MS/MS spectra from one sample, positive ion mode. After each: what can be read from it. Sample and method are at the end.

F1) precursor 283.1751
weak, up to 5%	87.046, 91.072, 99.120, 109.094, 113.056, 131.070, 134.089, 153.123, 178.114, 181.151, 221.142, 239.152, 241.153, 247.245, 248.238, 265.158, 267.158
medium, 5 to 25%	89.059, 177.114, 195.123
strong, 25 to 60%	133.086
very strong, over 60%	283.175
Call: Best structure, with high confidence: Hexaethylene glycol, OCCOCCOCCOCCOCCOCCO (C12H26O7, [M+H]+). Likely class: Organooxygen compounds. Estimated probability 0.93. Observed at 2.1 min.
Structure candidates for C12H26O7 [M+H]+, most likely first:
- Hexaethylene glycol, OCCOCCOCCOCCOCCOCCO: 0.93
- something else: 0.07
Annotated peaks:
- 89.059 = C4H9O2+ (loss of C8H18O5)
- 133.086 = C6H13O3+ (loss of C6H14O4)
- 177.114 = C8H17O4+ (loss of C4H10O3)
- 195.123 = C8H19O5+ (loss of C4H8O2)
- 283.175 = C12H27O7+ precursor

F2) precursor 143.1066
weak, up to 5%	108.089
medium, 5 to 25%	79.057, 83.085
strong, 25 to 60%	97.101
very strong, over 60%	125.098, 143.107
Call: Ion C8H15O2+, likely [M+H]+ of C8H14O2; structure open. Estimated probability 0.98. Observed at 2.7 min.
Structure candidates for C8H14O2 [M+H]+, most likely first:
- gamma-Octanolactone, CCCCC1CCC(=O)O1: 0.16
- CCCC1CCCC(=O)O1: 0.12
- something else: 0.72
Annotated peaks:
- 83.085 = C6H11+ (loss of C2H4O2)
- 97.101 = C7H13+ (loss of CH2O2)
- 125.098 = C8H13O+ (loss of H2O)
- 143.107 = C8H15O2+ precursor

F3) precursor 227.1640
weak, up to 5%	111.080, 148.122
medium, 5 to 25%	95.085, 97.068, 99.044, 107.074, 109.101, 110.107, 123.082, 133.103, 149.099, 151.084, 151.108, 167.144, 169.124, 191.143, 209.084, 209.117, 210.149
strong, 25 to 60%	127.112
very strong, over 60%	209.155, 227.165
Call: Ion C13H23O3+, likely [M+H]+ of C13H22O3; structure open. Estimated probability 0.91. Observed at 3.0 min.
Annotated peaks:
- 95.085 = C7H11+ (loss of C6H12O3)
- 99.044 = C5H7O2+ (loss of C8H16O)
- 109.101 = C8H13+ (loss of C5H10O3)
- 111.080 = C7H11O+ (loss of C6H12O2)
- 123.082 = C8H11O+ (loss of C5H12O2)
- 127.112 = C8H15O+ (loss of C5H8O2)
- 167.144 = C11H19O+ (loss of C2H4O2)
- 191.143 = C13H19O+ (loss of 2 H2O)
- 209.155 = C13H21O2+ (loss of H2O)
- 227.165 = C13H23O3+ precursor

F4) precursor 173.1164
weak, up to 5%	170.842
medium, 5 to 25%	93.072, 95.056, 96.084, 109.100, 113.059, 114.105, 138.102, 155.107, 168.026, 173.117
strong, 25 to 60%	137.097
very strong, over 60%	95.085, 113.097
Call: Ion C9H17O3+, likely [M+H]+ of C9H16O3; structure open. Estimated probability 0.91. Observed at 3.6 min.
Annotated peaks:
- 93.072 = C7H9+ (loss of C2H8O3)
- 95.085 = C7H11+ (loss of C2H6O3)
- 109.100 = C8H13+ (loss of CH2O2 + H2O)
- 113.059 = C6H9O2+ (loss of C3H8O)
- 113.097 = C7H13O+ (loss of C2H4O2)
- 137.097 = C9H13O+ (loss of 2 H2O)
- 155.107 = C9H15O2+ (loss of H2O)
- 173.117 = C9H17O3+ precursor

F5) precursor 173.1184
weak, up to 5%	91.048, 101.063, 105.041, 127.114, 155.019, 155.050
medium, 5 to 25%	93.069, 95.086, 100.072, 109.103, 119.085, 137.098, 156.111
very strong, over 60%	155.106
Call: Ion C9H17O3+, likely [M+H]+ of C9H16O3; structure open. Estimated probability 0.95. Observed at 3.7 min.
Structure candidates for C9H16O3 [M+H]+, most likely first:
- 4-oxononanoic acid, CCCCCC(=O)CCC(=O)O: 0.20
- 6-(2-hydroxybutyl)oxan-2-one, CCC(O)CC1CCCC(=O)O1: 0.06
- something else: 0.74
Annotated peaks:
- 93.069 = C7H9+ (loss of C2H8O3)
- 95.086 = C7H11+ (loss of C2H6O3)
- 109.103 = C8H13+ (loss of CH2O2 + H2O)
- 119.085 = C9H11+ (loss of 3 H2O)
- 137.098 = C9H13O+ (loss of 2 H2O)
- 155.106 = C9H15O2+ (loss of H2O)

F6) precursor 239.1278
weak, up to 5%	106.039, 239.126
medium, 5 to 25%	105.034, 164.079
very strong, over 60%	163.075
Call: Ion C13H19O4+, likely [M+H]+ of C13H18O4; structure open. Likely class: Benzene and substituted derivatives. Estimated probability 1.00. Observed at 3.9 min.
Structure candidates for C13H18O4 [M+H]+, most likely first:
- 1-(2-hydroxypropoxy)propan-2-yl benzoate, CC(O)COCC(C)OC(=O)c1ccccc1: 0.30
- 3-(3-hydroxypropoxy)propyl benzoate, O=C(OCCCOCCCO)c1ccccc1: 0.12
- 2-(2-hydroxypropoxy)propyl benzoate, CC(O)COC(C)COC(=O)c1ccccc1: 0.06
- 1-(1-hydroxypropan-2-yloxy)propan-2-yl benzoate, CC(CO)OCC(C)OC(=O)c1ccccc1: 0.06
- 2-(1-hydroxypropan-2-yloxy)propyl benzoate, CC(CO)OC(C)COC(=O)c1ccccc1: 0.03
- something else: 0.43
Annotated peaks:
- 105.034 = C7H5O+ (loss of C6H14O3)
- 163.075 = C10H11O2+ (loss of C3H8O2)
- 239.126 = C13H19O4+ precursor

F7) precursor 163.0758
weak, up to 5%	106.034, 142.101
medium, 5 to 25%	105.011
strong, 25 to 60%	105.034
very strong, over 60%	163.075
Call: The ion is C10H11O2+. May be an in-source fragment. Estimated probability 0.98. Observed at 4.0 min.
Annotated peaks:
- 105.034 = C7H5O+ (loss of C3H6O)
- 163.075 = C10H11O2+ precursor

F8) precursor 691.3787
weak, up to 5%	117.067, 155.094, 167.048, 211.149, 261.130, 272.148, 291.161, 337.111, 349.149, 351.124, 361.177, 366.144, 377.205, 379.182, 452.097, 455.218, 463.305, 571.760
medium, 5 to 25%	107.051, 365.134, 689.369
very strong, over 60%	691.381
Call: Unassigned. Observed at 4.4 min.

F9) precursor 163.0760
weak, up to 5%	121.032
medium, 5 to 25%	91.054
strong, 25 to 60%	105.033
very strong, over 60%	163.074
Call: The ion is C10H11O2+. Estimated probability 0.99. Observed at 4.6 min.
Structure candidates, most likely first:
- Allyl benzoate, C=CCOC(=O)c1ccccc1 as [M+H]+: 0.18
- Benzoylacetone, CC(=O)CC(=O)c1ccccc1 as [M+H]+: 0.16
- 3-hydroxypropyl benzoate, O=C(OCCCO)c1ccccc1 as [M+H-H2O]+: 0.05
- something else: 0.61
Annotated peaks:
- 91.054 = C7H7+ (loss of C3H4O2)
- 105.033 = C7H5O+ (loss of C3H6O)
- 163.074 = C10H11O2+ precursor

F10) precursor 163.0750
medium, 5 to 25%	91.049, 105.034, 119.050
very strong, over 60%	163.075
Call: The ion is C10H11O2+. May be an in-source fragment. Estimated probability 1.00. Observed at 5.7 min.
Annotated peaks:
- 105.034 = C7H5O+ (loss of C3H6O)
- 119.050 = C8H7O+ (loss of C2H4O)
- 163.075 = C10H11O2+ precursor

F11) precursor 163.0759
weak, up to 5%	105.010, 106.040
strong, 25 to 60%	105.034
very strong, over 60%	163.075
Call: The ion is C10H11O2+. Estimated probability 1.00. Observed at 6.0 min.
Structure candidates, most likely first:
- Allyl benzoate, C=CCOC(=O)c1ccccc1 as [M+H]+: 0.21
- Benzoylacetone, CC(=O)CC(=O)c1ccccc1 as [M+H]+: 0.11
- 3-hydroxypropyl benzoate, O=C(OCCCO)c1ccccc1 as [M+H-H2O]+: 0.06
- something else: 0.62
Annotated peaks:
- 105.034 = C7H5O+ (loss of C3H6O)
- 163.075 = C10H11O2+ precursor

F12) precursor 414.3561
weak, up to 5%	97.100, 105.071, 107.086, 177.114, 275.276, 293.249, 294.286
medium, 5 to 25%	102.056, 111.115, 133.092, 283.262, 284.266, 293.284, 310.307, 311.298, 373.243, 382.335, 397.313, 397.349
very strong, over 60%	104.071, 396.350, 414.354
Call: The ion is C24H48NO4+. Likely class: Carboxylic acids and derivatives. Estimated probability 1.00. Observed at 7.4 min.
Annotated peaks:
- 97.100 = C7H13+
- 102.056 = C4H8NO2+
- 104.071 = C4H10NO2+
- 107.086 = C8H11+
- 283.262 = C18H35O2+ (loss of C6H13NO2)
- 293.284 = C20H37O+ (loss of C4H11NO3)
- 310.307 = C20H40NO+ (loss of C4H8O3)
- 382.335 = C23H44NO3+ (loss of CH4O)
- 396.350 = C24H46NO3+ (loss of H2O)
- 414.354 = C24H48NO4+ precursor

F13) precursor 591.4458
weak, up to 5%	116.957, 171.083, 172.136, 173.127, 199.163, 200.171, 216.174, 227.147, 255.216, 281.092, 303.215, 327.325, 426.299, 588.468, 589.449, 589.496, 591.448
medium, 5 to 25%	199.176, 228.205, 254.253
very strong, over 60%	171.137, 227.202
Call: The ion is C32H63O9+. Another ion of the same compound would help confirm this. Estimated probability 0.96. Observed at 8.3 min.
Annotated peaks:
- 171.137 = C10H19O2+
- 227.202 = C14H27O2+
- 591.448 = C32H63O9+ precursor

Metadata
Source given for the study: environmental samples
Acquired on: maXis
This injection: treatment: cadaver decomposition; setting: temperate forest facility; material: soil swab near human cadaver; method: reverse phase C18, positive ESI, maXis II
Project: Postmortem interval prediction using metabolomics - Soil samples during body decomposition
